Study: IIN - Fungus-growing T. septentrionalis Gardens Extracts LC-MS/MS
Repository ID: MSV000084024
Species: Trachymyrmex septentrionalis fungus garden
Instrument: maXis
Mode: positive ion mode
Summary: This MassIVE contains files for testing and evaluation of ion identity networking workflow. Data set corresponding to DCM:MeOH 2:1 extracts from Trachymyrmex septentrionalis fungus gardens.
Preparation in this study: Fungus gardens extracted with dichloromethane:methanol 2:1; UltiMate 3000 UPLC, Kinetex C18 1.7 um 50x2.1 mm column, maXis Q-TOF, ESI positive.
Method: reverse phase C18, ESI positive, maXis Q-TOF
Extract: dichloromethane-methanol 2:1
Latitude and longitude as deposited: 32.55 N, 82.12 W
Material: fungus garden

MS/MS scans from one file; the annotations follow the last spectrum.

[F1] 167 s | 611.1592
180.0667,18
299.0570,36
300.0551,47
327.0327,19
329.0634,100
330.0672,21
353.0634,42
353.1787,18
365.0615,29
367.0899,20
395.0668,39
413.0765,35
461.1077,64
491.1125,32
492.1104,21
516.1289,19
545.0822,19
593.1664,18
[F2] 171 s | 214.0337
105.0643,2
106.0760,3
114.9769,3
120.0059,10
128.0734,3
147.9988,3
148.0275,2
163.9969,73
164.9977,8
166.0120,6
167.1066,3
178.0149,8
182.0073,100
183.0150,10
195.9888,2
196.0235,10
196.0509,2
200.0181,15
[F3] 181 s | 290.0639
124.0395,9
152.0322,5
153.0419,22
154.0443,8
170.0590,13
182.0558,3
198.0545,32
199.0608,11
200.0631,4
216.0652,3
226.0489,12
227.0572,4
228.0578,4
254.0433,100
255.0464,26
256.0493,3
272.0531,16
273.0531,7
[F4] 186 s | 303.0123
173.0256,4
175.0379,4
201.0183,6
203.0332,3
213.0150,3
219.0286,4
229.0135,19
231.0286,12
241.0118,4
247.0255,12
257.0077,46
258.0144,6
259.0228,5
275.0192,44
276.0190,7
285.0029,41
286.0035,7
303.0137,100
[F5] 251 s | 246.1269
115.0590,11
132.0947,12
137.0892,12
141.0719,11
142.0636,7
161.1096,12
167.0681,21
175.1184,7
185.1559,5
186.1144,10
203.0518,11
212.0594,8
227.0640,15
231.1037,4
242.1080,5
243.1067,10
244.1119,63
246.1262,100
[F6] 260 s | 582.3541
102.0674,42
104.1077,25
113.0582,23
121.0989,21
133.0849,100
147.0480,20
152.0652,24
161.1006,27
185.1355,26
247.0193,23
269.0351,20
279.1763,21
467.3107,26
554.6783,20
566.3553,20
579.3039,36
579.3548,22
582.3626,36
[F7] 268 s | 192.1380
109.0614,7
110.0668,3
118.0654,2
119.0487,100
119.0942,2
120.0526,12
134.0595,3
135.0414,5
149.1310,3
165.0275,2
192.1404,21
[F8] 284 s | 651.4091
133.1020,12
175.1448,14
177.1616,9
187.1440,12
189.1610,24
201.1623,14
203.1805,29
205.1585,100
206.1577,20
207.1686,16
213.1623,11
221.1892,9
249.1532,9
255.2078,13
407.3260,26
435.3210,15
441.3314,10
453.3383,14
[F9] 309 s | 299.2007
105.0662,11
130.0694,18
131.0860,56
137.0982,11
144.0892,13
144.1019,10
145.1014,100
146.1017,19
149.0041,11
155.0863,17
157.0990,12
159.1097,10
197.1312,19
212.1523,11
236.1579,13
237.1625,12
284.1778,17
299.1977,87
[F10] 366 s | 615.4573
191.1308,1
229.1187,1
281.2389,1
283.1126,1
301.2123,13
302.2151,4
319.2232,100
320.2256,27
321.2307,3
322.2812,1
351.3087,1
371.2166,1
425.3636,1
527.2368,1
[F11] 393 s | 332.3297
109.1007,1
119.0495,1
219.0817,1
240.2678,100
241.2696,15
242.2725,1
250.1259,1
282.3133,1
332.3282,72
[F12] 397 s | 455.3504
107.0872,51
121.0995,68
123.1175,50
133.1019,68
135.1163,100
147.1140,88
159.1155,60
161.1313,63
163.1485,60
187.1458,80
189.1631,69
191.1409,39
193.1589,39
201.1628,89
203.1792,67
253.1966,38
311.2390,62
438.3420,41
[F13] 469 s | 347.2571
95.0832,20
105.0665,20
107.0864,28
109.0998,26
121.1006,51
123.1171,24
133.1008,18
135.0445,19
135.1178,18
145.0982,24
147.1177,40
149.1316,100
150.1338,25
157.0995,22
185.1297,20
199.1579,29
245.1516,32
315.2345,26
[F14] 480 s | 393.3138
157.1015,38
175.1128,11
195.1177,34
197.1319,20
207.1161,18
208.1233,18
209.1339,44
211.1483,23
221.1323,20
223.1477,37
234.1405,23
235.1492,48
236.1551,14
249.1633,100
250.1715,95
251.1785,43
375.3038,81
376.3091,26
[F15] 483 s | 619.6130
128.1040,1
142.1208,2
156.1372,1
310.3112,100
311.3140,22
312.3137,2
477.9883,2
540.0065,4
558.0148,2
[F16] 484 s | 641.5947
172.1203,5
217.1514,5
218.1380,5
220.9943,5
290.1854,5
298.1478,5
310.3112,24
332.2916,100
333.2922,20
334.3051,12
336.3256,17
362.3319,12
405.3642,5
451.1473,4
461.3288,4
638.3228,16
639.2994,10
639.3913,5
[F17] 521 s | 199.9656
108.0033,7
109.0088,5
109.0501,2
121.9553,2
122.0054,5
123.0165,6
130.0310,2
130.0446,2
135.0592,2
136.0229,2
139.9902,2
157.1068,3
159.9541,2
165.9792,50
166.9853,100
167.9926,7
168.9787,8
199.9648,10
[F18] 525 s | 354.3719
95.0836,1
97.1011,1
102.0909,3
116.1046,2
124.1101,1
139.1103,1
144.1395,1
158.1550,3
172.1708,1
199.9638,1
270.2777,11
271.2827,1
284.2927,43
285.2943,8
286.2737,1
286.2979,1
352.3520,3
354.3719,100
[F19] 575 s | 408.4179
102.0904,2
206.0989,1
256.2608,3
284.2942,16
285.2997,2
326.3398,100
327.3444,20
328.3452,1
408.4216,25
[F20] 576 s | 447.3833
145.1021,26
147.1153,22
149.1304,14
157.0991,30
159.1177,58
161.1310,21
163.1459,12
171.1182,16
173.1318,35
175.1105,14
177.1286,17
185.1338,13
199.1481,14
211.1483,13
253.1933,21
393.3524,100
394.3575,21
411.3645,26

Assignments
F1 (611.1592): Composition C27H31O16+; not identified further.
Assigned peaks: 461.1077 C22H21O11+ | 395.0668 C10H19O16+ | 367.0899 C13H19O12+ | 353.0634 C19H13O7+ | 329.0634 C17H13O7+ | 327.0327 C13H11O10+ | 299.0570 C16H11O6+
F2 (214.0337): C8H8NO6+; most likely C8H7NO6 as [M+H]+. No structure assigned. Estimated probability 0.96.
Assigned peaks: 200.0181 C7H6NO6+ (CH2 lost) | 196.0235 C8H6NO5+ (H2O lost) | 182.0073 C7H4NO5+ (CH4O lost) | 166.0120 C7H4NO4+ (CH4O2 lost)
F3 (290.0639): C14H12NO6+; most likely C14H11NO6 as [M+H]+. No structure assigned.
Assigned peaks: 272.0531 C14H10NO5+ (H2O lost) | 254.0433 C14H8NO4+ (2 H2O lost) | 226.0489 C13H8NO3+ (CH2O2 + H2O lost) | 198.0545 C12H8NO2+ (C2H4O4 lost) | 170.0590 C11H8NO+ | 124.0395 C6H6NO2+
Structure candidates for C14H11NO6 [M+H]+, most likely first: 5-(3-carboxy-4-hydroxyanilino)-2-hydroxybenzoic acid, O=C(O)c1cc(Nc2ccc(O)c(C(=O)O)c2)ccc1O, p=0.18 | none of these, p=0.82
F4 (303.0123): Level 2: Ellagic acid | C14H6O8 | [M+H]+ | O=c1oc2c(O)c(O)cc3c(=O)oc4c(O)c(O)cc1c4c23.
Assigned peaks: 303.0137 C14H7O8+ (precursor) | 275.0192 C13H7O7+ (CO lost) | 259.0228 C13H7O6+ (CO2 lost) | 247.0255 C12H7O6+ (C2O2 lost) | 231.0286 C12H7O5+ (C2O3 lost) | 219.0286 C11H7O5+ (C3O3 lost) | 203.0332 C11H7O4+ (C3O4 lost)
F5 (246.1269): Not annotated.
F6 (582.3541): Unknown.
F7 (192.1380): Composition C12H18NO+; not identified further. Estimated probability 1.00.
Assigned peaks: 192.1404 C12H18NO+ (precursor) | 119.0487 C8H7O+ (C4H11N lost)
F8 (651.4091): Composition C36H59O10+; not identified further. Class: Prenol lipids.
Assigned peaks: 221.1892 C15H25O+ | 213.1623 C16H21+ | 205.1585 C14H21O+ | 203.1805 C15H23+ | 201.1623 C15H21+ | 133.1020 C10H13+
Structure candidates for C36H58O10 [M+H]+, most likely first: CC1(C)CCC2(C(=O)OC3OC(CO)C(O)C(O)C3O)CCC3(C)C(=CCC4C5(C)CC(O)C(O)C(C)(C)C5CCC43C)C2C1O, p=0.07 | Rosamultin, CC1CCC2(C(=O)OC3OC(CO)C(O)C(O)C3O)CCC3(C)C(=CCC4C5(C)CC(O)C(O)C(C)(C)C5CCC43C)C2C1(C)O, p=0.05 | none of these, p=0.88
F9 (299.2007): Composition C20H27O2+; not identified further. Estimated probability 0.91.
Assigned peaks: 299.1977 C20H27O2+ (precursor) | 237.1625 C18H21+ (C2H6O2 lost) | 197.1312 C15H17+ | 155.0863 C12H11+ | 145.1014 C11H13+ | 131.0860 C10H11+
F10 (615.4573): Composition C36H64NaO6+; not identified further. Estimated probability 0.96.
Assigned peaks: 319.2232 C18H32NaO3+ | 301.2123 C18H30NaO2+
F11 (332.3297): [M]+ of C23H42N: Benzyl-dimethyl-tetradecylammonium, CCCCCCCCCCCCCC[N+](C)(C)Cc1ccccc1, or an isomer much like it. Estimated probability 0.94.
Assigned peaks: 332.3282 C23H42N+ (precursor) | 240.2678 C16H34N+ (C7H8 lost)
Structure candidates for C23H42N [M]+, most likely first: Benzyl-dimethyl-tetradecylammonium, CCCCCCCCCCCCCC[N+](C)(C)Cc1ccccc1, p=0.94 | none of these, p=0.06
F12 (455.3504): Composition C30H47O3+; not identified further.
Assigned peaks: 311.2390 C22H31O+ | 253.1966 C19H25+ | 203.1792 C15H23+ | 201.1628 C15H21+ | 193.1589 C13H21O+ | 189.1631 C14H21+ | 163.1485 C12H19+ | 161.1313 C12H17+ | 159.1155 C12H15+ | 135.1163 C10H15+ | 133.1019 C10H13+ | 123.1175 C9H15+
Structure candidates for C30H46O3 [M+H]+, most likely first: Masticadienonic acid, CC(=CCCC(C)C1CCC2(C)C3=CCC4C(C)(C)C(=O)CCC4(C)C3CCC12C)C(=O)O, p=0.22 | 3-oxotirucalla-7,24-dien-21-oic acid, CC(C)=CCCC(C(=O)O)C1CCC2(C)C3=CCC4C(C)(C)C(=O)CCC4(C)C3CCC12C, p=0.14 | Mangiferonic acid, CC(=CCCC(C)C1CCC2(C)C3CCC4C(C)(C)C(=O)CCC45CC35CCC12C)C(=O)O, p=0.07 | none of these, p=0.57
F13 (347.2571): Composition C22H35O3+; not identified further. Estimated probability 1.00.
Assigned peaks: 245.1516 C16H21O2+ | 149.1316 C11H17+ | 147.1177 C11H15+ | 135.1178 C10H15+ | 135.0445 C8H7O2+ | 133.1008 C10H13+ | 123.1171 C9H15+ | 121.1006 C9H13+ | 109.0998 C8H13+ | 107.0864 C8H11+
Structure candidates for C22H34O3 [M+H]+, most likely first: Volemolide, COC12CCC3(C)C(CCC3C(C)C=CC(C)C(C)C)C1=CC(=O)O2, p=0.35 | COC(=O)C1=CC(=O)CCC2(C)C1CCC2C(C)C=CC(C)C(C)C, p=0.05 | Demethylincisterol A4, CCC(C=CC(C)C1CCC2C3=CC(=O)OC3(O)CCC21C)C(C)C, p=0.03 | none of these, p=0.57
F14 (393.3138): Tentative composition C28H41O+. Estimated probability 0.86.
Assigned peaks: 375.3038 C28H39+ (H2O lost) | 251.1785 C19H23+ | 249.1633 C19H21+ | 235.1492 C18H19+ | 223.1477 C17H19+ | 221.1323 C17H17+ | 211.1483 C16H19+ | 209.1339 C16H17+ | 207.1161 C16H15+ | 197.1319 C15H17+ | 195.1177 C15H15+ | 175.1128 C12H15O+ | 157.1015 C12H13+
F15 (619.6130): Composition C40H79N2O2+; not identified further.
Assigned peaks: 310.3112 C20H40NO+
F16 (641.5947): Composition C40H78N2NaO2+; not identified further. Another ion of the same compound would help confirm this.
Assigned peaks: 334.3051 C20H41NNaO+ | 332.2916 C20H39NNaO+ | 310.3112 C20H40NO+
F17 (199.9656): C7H6NS3+; most likely C7H5NS3 as [M+H]+. No structure assigned.
Assigned peaks: 199.9648 C7H6NS3+ (precursor) | 167.9926 C7H6NS2+ (S lost) | 165.9792 C7H4NS2+ (H2S lost) | 122.0054 C6H4NS+ (CH2S2 lost)
Structure candidates for C7H5NS3 [M+H]+, most likely first: 2-(disulfanyl)-1,3-benzothiazole, SSc1nc2ccccc2s1, p=0.31 | none of these, p=0.69
F18 (354.3719): C23H48NO+; most likely C23H47NO as [M+H]+. No structure assigned.
Assigned peaks: 354.3719 C23H48NO+ (precursor) | 284.2927 C18H38NO+ (C5H10 lost) | 270.2777 C17H36NO+ (C6H12 lost) | 158.1550 C9H20NO+ | 102.0909 C5H12NO+
F19 (408.4179): C27H54NO+; most likely C27H53NO as [M+H]+. No structure assigned.
Assigned peaks: 408.4216 C27H54NO+ (precursor) | 326.3398 C21H44NO+ (C6H10 lost) | 284.2942 C18H38NO+
F20 (447.3833): C29H51O3+; most likely C29H50O3 as [M+H]+. No structure assigned. Estimated probability 0.96.
Assigned peaks: 411.3645 C29H47O+ (2 H2O lost) | 393.3524 C29H45+ (3 H2O lost) | 211.1483 C16H19+ | 199.1481 C15H19+ | 185.1338 C14H17+ | 177.1286 C12H17O+ | 175.1105 C12H15O+ | 173.1318 C13H17+ | 161.1310 C12H17+ | 159.1177 C12H15+ | 147.1153 C11H15+ | 145.1021 C11H13+
